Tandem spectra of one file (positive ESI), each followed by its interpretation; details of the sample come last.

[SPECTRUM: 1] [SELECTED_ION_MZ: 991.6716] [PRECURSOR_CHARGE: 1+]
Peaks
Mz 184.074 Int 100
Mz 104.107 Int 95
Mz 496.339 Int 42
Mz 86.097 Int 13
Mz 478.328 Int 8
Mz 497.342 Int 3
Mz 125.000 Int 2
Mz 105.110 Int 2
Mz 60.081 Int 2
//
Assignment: The ion is C48H101N2O14P2+. Likely class: Glycerophospholipids. Elutes at 6.3 min.
Fragment ions: m/z 86.097 C5H12N+; m/z 104.107 C5H14NO+; m/z 184.074 C5H15NO4P+; m/z 478.328 C24H49NO6P+; m/z 496.339 C24H51NO7P+

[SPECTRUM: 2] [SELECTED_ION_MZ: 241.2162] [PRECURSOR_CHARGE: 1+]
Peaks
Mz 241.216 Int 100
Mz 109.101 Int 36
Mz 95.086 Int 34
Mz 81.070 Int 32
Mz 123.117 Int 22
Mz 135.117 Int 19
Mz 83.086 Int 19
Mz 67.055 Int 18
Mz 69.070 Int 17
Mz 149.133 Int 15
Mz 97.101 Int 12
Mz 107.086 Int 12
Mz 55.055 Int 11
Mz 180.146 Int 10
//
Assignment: The ion is C15H29O2+. Elutes at 6.3 min.
Fragment ions: m/z 55.055 C4H7+; m/z 67.055 C5H7+; m/z 69.070 C5H9+; m/z 81.070 C6H9+; m/z 83.086 C6H11+; m/z 95.086 C7H11+; m/z 97.101 C7H13+; m/z 107.086 C8H11+; m/z 109.101 C8H13+; m/z 123.117 C9H15+; m/z 241.216 C15H29O2+ precursor

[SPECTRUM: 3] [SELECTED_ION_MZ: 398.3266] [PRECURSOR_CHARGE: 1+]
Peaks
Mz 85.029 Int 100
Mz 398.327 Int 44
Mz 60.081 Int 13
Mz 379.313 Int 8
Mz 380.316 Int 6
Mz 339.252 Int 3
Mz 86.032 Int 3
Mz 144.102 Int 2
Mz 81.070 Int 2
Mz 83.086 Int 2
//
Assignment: CAR 16:1, C23H43NO4, [M+H]+; acylcarnitine by its class-specific fragments. Elutes at 6.3 min.
Fragment ions: m/z 60.081 C3H10N+; m/z 85.029 C4H5O2+; m/z 380.316 C23H42NO3+; m/z 398.327 C23H44NO4+ precursor

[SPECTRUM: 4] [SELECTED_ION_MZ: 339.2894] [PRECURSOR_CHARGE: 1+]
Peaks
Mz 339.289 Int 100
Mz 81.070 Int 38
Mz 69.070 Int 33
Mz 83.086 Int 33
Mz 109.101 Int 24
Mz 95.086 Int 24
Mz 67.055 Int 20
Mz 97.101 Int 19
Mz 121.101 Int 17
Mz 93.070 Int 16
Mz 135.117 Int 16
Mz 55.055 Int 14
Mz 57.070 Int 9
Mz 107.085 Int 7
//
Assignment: C21H39O3+; most likely C21H40O4 as [M+H-H2O]+. No structure assigned. Likely class: Glycerolipids. Elutes at 6.4 min.
Fragment ions: m/z 55.055 C4H7+; m/z 57.070 C4H9+; m/z 67.055 C5H7+; m/z 69.070 C5H9+; m/z 81.070 C6H9+; m/z 83.086 C6H11+; m/z 93.070 C7H9+; m/z 95.086 C7H11+; m/z 97.101 C7H13+; m/z 107.085 C8H11+; m/z 109.101 C8H13+; m/z 121.101 C9H13+; m/z 135.117 C10H15+; m/z 339.289 C21H39O3+ precursor

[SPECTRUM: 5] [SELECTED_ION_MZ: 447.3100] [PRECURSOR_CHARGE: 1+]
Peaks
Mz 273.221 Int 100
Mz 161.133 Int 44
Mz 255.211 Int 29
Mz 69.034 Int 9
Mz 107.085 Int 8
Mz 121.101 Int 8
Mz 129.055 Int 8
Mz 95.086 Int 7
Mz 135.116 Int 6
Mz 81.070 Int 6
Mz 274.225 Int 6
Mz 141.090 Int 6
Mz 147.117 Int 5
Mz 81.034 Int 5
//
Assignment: The ion is C27H43O5+. Elutes at 6.3 min.
Fragment ions: m/z 69.034 C4H5O+; m/z 81.034 C5H5O+; m/z 81.070 C6H9+; m/z 95.086 C7H11+; m/z 107.085 C8H11+; m/z 121.101 C9H13+; m/z 129.055 C6H9O3+; m/z 135.116 C10H15+; m/z 141.090 C8H13O2+; m/z 147.117 C11H15+; m/z 161.133 C12H17+; m/z 255.211 C19H27+; m/z 273.221 C19H29O+

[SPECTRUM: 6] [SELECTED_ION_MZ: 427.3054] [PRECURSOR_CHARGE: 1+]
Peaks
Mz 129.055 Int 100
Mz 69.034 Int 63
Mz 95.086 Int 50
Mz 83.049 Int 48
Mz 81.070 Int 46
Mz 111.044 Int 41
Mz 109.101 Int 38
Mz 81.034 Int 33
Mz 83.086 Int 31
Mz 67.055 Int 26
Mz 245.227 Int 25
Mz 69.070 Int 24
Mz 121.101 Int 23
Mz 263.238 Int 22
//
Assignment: The ion is C24H43O6+. Likely class: Fatty Acyls. Elutes at 6.4 min.
Possible structures (probability): CCCCCC=CCC=CCCCCCCCC(=O)OC(CO)C1OCC(O)C1O as [M+H]+ 0.09; CCCCCCC(O)CC=CCCCCCCCC(=O)OC(CO)C1OCC(O)C1O as [M+H-H2O]+ 0.04; not listed 0.87
Fragment ions: m/z 67.055 C5H7+; m/z 69.034 C4H5O+; m/z 69.070 C5H9+; m/z 81.034 C5H5O+; m/z 81.070 C6H9+; m/z 83.049 C5H7O+; m/z 83.086 C6H11+; m/z 95.086 C7H11+; m/z 109.101 C8H13+; m/z 111.044 C6H7O2+; m/z 121.101 C9H13+; m/z 129.055 C6H9O3+; m/z 245.227 C18H29+; m/z 263.238 C18H31O+

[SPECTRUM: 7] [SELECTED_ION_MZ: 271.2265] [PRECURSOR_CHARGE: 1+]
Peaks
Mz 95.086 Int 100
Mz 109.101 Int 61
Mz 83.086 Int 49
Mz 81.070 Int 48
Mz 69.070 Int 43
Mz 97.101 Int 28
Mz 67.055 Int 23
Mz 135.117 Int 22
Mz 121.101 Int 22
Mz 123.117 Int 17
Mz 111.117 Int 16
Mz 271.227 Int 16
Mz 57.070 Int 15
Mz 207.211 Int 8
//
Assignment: C16H31O3+; most likely C16H30O3 as [M+H]+. No structure assigned. Elutes at 6.3 min.
Fragment ions: m/z 57.070 C4H9+; m/z 67.055 C5H7+; m/z 69.070 C5H9+; m/z 81.070 C6H9+; m/z 83.086 C6H11+; m/z 95.086 C7H11+; m/z 97.101 C7H13+; m/z 109.101 C8H13+; m/z 111.117 C8H15+; m/z 121.101 C9H13+; m/z 123.117 C9H15+; m/z 135.117 C10H15+; m/z 207.211 C15H27+; m/z 271.227 C16H31O3+ precursor

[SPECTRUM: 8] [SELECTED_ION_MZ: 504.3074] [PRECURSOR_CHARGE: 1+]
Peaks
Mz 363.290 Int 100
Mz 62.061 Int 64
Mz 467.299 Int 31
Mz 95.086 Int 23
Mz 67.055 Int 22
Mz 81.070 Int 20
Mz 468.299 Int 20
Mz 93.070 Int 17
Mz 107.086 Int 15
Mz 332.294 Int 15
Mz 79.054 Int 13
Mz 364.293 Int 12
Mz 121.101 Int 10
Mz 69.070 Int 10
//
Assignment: LPE 20:3, C25H46NO7P, [M+H]+; lysophosphatidylethanolamine by its class-specific fragments. Elutes at 6.3 min.
Fragment ions: m/z 62.061 C2H8NO+; m/z 67.055 C5H7+; m/z 69.070 C5H9+; m/z 79.054 C6H7+; m/z 81.070 C6H9+; m/z 93.070 C7H9+; m/z 95.086 C7H11+; m/z 107.086 C8H11+; m/z 121.101 C9H13+; m/z 332.294 C22H38NO+; m/z 363.290 C23H39O3+

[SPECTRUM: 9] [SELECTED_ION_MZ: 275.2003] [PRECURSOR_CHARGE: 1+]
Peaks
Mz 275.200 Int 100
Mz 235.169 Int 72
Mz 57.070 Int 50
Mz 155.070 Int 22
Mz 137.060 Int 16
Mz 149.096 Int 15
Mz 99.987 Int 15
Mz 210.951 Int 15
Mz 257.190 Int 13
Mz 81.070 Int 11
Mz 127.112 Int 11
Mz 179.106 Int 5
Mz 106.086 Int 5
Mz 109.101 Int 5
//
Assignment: The ion is C18H27O2+. Elutes at 6.3 min.
Fragment ions: m/z 57.070 C4H9+; m/z 81.070 C6H9+; m/z 109.101 C8H13+; m/z 127.112 C8H15O+; m/z 137.060 C8H9O2+; m/z 149.096 C10H13O+; m/z 179.106 C11H15O2+; m/z 235.169 C15H23O2+; m/z 257.190 C18H25O+; m/z 275.200 C18H27O2+ precursor

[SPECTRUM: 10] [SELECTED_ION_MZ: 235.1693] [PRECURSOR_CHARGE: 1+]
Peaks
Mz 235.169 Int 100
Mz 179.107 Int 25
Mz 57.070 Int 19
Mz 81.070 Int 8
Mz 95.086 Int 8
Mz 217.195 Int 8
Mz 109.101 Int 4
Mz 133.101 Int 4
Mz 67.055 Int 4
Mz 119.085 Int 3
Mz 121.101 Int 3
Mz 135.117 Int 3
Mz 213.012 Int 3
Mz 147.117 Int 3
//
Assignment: C15H23O2+; most likely C15H22O2 as [M+H]+. No structure assigned. Elutes at 6.4 min.
Possible structures for C15H22O2 [M+H]+ (probability): 3,5-Ditert-butyl-4-hydroxybenzaldehyde, CC(C)(C)c1cc(C=O)cc(C(C)(C)C)c1O 0.22; 3,5-Di-tert-butylsalicylaldehyde, CC(C)(C)c1cc(C=O)c(O)c(C(C)(C)C)c1 0.13; 3,5-Di-tert-butylbenzoic acid, CC(C)(C)c1cc(C(=O)O)cc(C(C)(C)C)c1 0.04; not listed 0.61
Fragment ions: m/z 57.070 C4H9+; m/z 67.055 C5H7+; m/z 81.070 C6H9+; m/z 95.086 C7H11+; m/z 109.101 C8H13+; m/z 119.085 C9H11+; m/z 121.101 C9H13+; m/z 133.101 C10H13+; m/z 135.117 C10H15+; m/z 147.117 C11H15+; m/z 179.107 C11H15O2+; m/z 235.169 C15H23O2+ precursor

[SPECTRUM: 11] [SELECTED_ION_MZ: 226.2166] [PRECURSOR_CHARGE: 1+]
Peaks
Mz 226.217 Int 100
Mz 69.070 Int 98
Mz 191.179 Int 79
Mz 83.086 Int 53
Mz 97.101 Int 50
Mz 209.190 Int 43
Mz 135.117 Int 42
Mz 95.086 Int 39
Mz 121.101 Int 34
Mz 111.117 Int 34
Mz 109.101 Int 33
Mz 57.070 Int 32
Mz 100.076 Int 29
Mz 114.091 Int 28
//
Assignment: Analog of FA 18:1 amide; mass difference -56.0626, -C4H8. (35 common, 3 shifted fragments) So [M+H]+ of C14H27NO. Most simply C4H8 fewer (shorter chain), position undetermined. Elutes at 6.3 min.
Fragment ions: m/z 57.070 C4H9+; m/z 69.070 C5H9+; m/z 83.086 C6H11+; m/z 95.086 C7H11+; m/z 97.101 C7H13+; m/z 100.076 C5H10NO+; m/z 109.101 C8H13+; m/z 111.117 C8H15+; m/z 114.091 C6H12NO+; m/z 121.101 C9H13+; m/z 191.179 C14H23+; m/z 209.190 C14H25O+; m/z 226.217 C14H28NO+ precursor

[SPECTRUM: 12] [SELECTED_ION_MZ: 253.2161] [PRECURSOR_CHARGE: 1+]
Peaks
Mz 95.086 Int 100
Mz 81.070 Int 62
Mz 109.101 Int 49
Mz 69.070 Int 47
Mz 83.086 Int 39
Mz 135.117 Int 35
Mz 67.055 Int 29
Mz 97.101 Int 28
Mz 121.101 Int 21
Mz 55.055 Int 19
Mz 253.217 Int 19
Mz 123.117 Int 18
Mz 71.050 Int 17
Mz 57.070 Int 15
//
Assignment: The ion is C16H29O2+. Likely class: Fatty Acyls. Elutes at 6.3 min.
Fragment ions: m/z 55.055 C4H7+; m/z 57.070 C4H9+; m/z 67.055 C5H7+; m/z 69.070 C5H9+; m/z 71.050 C4H7O+; m/z 81.070 C6H9+; m/z 83.086 C6H11+; m/z 95.086 C7H11+; m/z 97.101 C7H13+; m/z 109.101 C8H13+; m/z 121.101 C9H13+; m/z 123.117 C9H15+; m/z 135.117 C10H15+; m/z 253.217 C16H29O2+ precursor

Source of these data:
Organism or sample type: Mus musculus
Instrument: Q Exactive
Extract: methanol-water (4:1)
Material: serum
Health: healthy
Strain: C57BL/6N
Method: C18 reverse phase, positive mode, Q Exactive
Treatment: control (no sleep deprivation)
Study: ONR Primary - plasma
